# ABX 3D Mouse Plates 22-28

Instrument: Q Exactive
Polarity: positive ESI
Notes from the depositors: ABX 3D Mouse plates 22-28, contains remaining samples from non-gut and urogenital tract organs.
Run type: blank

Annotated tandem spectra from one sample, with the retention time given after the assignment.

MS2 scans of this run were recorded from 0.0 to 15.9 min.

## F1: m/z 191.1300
- 107.0605, 75 = C6H7N2+ (C4H8N2 lost)
- 108.0560, 87 = C5H6N3+ (C5H9N lost)
- 108.0811, 16 = C7H10N+ (C3H5N3 lost)
- 109.0760, 59 = C6H9N2+ (C4H6N2 lost)
- 122.0713, 26 = C6H8N3+ (C4H7N lost)
- 122.9644, 19
- 124.0867, 23 = C6H10N3+ (C4H5N lost)
- 126.9725, 17
- 133.0667, 18
- 133.0756, 126 = C8H9N2+ (C2H6N2 lost)
- 140.9510, 28
- 148.0869, 143 = C8H10N3+ (C2H5N lost)
- 149.0716, 31
- 149.0827, 191 = C7H9N4+ (C3H6 lost)
- 149.1075, 38 = C9H13N2+ (CH2N2 lost)
- 150.0667, 68
- 150.0782, 68
- 150.1027, 158 = C8H12N3+ (C2H3N lost)
- 151.0870, 34
- 151.0983, 21 = C7H11N4+ (C3H4 lost)
- 151.1101, 28 = C8H13N3+•
- 162.1028, 17 = C9H12N3+ (CH3N lost)
- 163.0984, 32 = C8H11N4+ (C2H4 lost)
- 173.0827, 95
- 174.0661, 59
- 174.1034, 100 = C10H12N3+ (NH3 lost)
- 175.0861, 23
- 191.1299, 999 = precursor
Annotation: Composition C10H15N4+; not identified further. (p = 0.99). tR 5.91 min.

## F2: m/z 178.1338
- 85.9573, 53
- 88.0219, 86
- 136.0872, 228 = C7H10N3+ (C3H6 lost)
- 137.1070, 98 = C8H13N2+ (C2H3N lost)
- 161.1078, 117 = C10H13N2+ (NH3 lost)
- 178.1341, 999 = precursor
Annotation: Best ion formula, uncertain: C10H16N3+. (p = 0.78). tR 5.21 min.

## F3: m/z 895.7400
- 55.0548, 95 = C4H7+
- 57.0094, 56
- 57.0704, 117 = C4H9+
- 67.0544, 120 = C5H7+
- 69.0702, 102 = C5H9+
- 71.0860, 93 = C5H11+
- 81.0701, 134 = C6H9+
- 83.0857, 96 = C6H11+
- 85.1015, 72 = C6H13+
- 95.0854, 233 = C7H11+
- 109.1013, 93 = C8H13+
- 135.1169, 117 = C10H15+
- 312.9461, 67
- 319.2244, 999 = C18H32NaO3+
- 779.6895, 76
Annotation: Best ion formula, uncertain: C55H100NaO7+. tR 5.32 min.

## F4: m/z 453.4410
- 51.0700, 59
- 58.0324, 54
- 85.0351, 67
- 91.9095, 105
- 91.9145, 87
- 163.0726, 58
- 170.1539, 161 = C10H20NO+
- 197.2013, 338 = C12H25N2+
- 198.1848, 999 = C12H24NO+
- 198.9396, 61
- 215.2117, 117 = C12H27N2O+
- 281.2948, 319 = C18H37N2+
- 282.2779, 943 = C18H36NO+
- 283.2837, 67
- 299.3048, 135 = C18H39N2O+
- 310.3093, 159 = C20H40NO+
- 313.9562, 67
Annotation: C28H57N2O2+; most likely C28H56N2O2 as [M+H]+. No structure assigned. (p = 0.97). tR 3.20 min.
Possible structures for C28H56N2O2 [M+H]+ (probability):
- 21% CCCCCCCCCCCCCCCC(=O)NCCNC(=O)CCCCCCCCC (in silico)
- 79% none of these

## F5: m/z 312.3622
- 57.0703, 35 = C4H9+
- 60.0812, 67 = C3H10N+
- 67.0544, 34
- 69.0700, 31 = C5H9+
- 74.9894, 28
- 164.1386, 29
- 312.3622, 999 = precursor
Annotation: Composition C21H46N+; not identified further. Likely class: Organonitrogen compounds. (p = 0.97). tR 10.56 min.
Possible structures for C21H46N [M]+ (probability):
- 30% trimethyl(octadecyl)azanium, CCCCCCCCCCCCCCCCCC[N+](C)(C)C
- 70% none of these
